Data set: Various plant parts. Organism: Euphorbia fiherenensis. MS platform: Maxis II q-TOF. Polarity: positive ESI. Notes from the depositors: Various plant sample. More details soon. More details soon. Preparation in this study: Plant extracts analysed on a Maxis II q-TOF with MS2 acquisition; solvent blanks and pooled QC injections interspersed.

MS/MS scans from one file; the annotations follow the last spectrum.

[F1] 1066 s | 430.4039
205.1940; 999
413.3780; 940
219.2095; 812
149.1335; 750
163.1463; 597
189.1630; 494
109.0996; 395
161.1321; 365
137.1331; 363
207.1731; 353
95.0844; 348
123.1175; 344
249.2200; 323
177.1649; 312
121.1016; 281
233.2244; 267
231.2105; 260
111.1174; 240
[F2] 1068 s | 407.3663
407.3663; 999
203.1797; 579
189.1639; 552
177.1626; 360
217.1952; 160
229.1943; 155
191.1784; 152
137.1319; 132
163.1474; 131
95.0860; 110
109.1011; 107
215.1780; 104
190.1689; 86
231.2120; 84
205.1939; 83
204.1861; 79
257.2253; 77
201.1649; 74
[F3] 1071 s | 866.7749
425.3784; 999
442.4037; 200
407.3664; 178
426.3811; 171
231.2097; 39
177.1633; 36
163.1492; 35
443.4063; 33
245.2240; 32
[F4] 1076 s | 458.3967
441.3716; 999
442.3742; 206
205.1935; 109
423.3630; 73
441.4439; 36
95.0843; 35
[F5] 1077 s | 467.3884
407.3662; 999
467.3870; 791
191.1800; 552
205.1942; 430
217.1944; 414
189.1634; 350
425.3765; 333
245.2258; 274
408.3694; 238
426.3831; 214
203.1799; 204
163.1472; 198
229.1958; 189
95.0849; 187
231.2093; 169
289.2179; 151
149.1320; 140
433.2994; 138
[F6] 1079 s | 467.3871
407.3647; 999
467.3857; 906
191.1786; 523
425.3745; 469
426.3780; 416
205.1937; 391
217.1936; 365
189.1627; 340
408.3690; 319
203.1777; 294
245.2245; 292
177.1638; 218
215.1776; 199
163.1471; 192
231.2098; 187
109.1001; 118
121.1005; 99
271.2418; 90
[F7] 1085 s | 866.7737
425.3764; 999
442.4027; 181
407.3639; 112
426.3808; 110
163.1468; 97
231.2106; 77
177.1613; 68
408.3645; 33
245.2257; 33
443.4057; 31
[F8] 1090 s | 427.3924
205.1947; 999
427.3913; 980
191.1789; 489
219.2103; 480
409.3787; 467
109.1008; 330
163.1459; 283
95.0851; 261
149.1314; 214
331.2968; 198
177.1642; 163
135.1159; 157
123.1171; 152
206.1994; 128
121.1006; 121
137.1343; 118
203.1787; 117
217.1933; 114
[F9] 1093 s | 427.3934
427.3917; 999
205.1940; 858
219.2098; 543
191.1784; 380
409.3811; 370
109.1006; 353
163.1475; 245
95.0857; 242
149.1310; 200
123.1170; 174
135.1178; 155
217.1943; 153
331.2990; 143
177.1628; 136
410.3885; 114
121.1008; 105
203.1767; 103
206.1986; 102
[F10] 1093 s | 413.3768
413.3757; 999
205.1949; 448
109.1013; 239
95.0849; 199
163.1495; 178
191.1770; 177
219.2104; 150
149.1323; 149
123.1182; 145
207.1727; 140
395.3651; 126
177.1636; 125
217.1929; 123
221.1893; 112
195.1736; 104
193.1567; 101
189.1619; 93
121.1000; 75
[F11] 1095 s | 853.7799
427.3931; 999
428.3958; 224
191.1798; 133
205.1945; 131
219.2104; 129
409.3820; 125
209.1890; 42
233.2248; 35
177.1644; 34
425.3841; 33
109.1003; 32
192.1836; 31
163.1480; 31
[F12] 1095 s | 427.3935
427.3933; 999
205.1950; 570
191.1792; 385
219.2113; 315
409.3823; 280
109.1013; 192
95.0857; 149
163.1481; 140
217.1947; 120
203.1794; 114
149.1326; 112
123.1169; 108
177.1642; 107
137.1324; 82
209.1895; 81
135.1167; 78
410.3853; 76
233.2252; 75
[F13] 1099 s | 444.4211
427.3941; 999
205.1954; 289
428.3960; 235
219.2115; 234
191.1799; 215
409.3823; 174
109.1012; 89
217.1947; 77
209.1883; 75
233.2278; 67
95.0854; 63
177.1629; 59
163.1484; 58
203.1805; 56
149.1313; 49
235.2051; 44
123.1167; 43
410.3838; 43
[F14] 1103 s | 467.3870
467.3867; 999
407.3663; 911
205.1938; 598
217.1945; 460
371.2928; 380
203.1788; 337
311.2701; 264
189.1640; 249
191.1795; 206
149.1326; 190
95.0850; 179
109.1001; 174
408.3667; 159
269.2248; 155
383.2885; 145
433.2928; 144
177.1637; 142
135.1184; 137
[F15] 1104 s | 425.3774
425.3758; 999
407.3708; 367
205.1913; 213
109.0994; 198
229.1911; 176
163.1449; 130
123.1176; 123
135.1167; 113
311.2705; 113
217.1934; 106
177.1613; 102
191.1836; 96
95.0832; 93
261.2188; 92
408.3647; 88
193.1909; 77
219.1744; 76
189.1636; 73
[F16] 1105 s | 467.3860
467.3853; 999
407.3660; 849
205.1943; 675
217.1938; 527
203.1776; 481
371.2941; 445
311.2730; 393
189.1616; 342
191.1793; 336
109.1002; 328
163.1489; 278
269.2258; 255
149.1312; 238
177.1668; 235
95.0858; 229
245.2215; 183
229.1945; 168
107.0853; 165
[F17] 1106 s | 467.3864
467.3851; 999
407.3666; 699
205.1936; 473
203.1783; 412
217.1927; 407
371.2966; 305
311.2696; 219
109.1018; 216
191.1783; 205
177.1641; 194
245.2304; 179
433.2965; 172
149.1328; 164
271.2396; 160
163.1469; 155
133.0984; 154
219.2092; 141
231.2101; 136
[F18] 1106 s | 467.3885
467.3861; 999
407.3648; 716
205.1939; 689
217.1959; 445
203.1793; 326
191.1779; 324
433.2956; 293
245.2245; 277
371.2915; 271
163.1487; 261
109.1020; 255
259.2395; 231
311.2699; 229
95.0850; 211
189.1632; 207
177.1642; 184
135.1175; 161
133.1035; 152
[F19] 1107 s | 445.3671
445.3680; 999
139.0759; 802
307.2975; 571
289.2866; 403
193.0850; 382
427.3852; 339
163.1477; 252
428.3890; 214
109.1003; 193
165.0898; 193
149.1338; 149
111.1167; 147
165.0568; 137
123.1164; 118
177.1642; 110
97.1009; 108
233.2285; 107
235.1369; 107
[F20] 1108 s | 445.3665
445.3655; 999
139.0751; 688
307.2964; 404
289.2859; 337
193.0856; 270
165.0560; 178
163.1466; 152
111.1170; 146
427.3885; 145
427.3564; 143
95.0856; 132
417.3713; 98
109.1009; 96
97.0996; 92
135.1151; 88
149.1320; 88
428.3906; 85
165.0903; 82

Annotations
F1 (430.4039): The ion is C29H52NO+.
F2 (407.3663): The ion is C30H47+.
Chance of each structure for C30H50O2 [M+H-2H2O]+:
Betulin, C=C(C)C1CCC2(CO)CCC3(C)C(CCC4C5(C)CCC(O)C(C)(C)C5CCC43C)C12 (0.13)
other (0.87)
F3 (866.7749): Not annotated.
F4 (458.3967): C30H52NO2+; most likely C30H48O2 as [M+NH4]+. No structure assigned.
Chance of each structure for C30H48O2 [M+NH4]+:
Roburic acid, C=C(C)C1CCC2(C)C(CC=C3C4C(C)C(C)CCC4(C)CCC32C)C1(C)CCC(=O)O (0.05)
CC1CCC2(C)CCC3(C)C(=CCC4C5(C)CCC(=O)OC(C)(C)C5CCC43C)C2C1C (0.05)
other (0.90)
F5 (467.3884): The ion is C32H51O2+. Confidence 1.00.
F6 (467.3871): The ion is C32H51O2+. Likely class: Prenol lipids. Confidence 1.00.
F7 (866.7737): Unassigned.
F8 (427.3924): The ion is C30H51O+. Likely class: Prenol lipids. Confidence 1.00.
F9 (427.3934): The ion is C30H51O+. Likely class: Prenol lipids.
F10 (413.3768): C29H49O+; most likely C29H48O as [M+H]+. No structure assigned.
F11 (853.7799): Main product ions: 427.3931 C30H51O+, 409.3820 C30H49+, 219.2104 C16H27+, 205.1945 C15H25+. The ion is C60H101O2+. Confidence 0.93.
F12 (427.3935): The ion is C30H51O+. Likely class: Prenol lipids. Confidence 1.00.
F13 (444.4211): Ion formula probably C30H54NO+. This ion alone may not settle the call.
F14 (467.3870): The ion is C32H51O2+.
F15 (425.3774): Fragments: 407.3708 C30H47+, 109.0994 C8H13+. The ion is C30H49O+. Likely class: Prenol lipids. Confidence 0.99.
F16 (467.3860): The ion is C32H51O2+.
F17 (467.3864): The ion is C32H51O2+. Likely class: Prenol lipids.
F18 (467.3885): The ion is C32H51O2+. Likely class: Prenol lipids.
F19 (445.3671): The ion is C29H49O3+.
F20 (445.3665): Assigned ions: 307.2964 C21H39O+, 289.2859 C21H37+, 193.0856 C11H13O3+, 165.0560 C9H9O3+, 139.0751 C8H11O2+, 111.1170 C8H15+. The ion is C29H49O3+. Confidence 0.91.
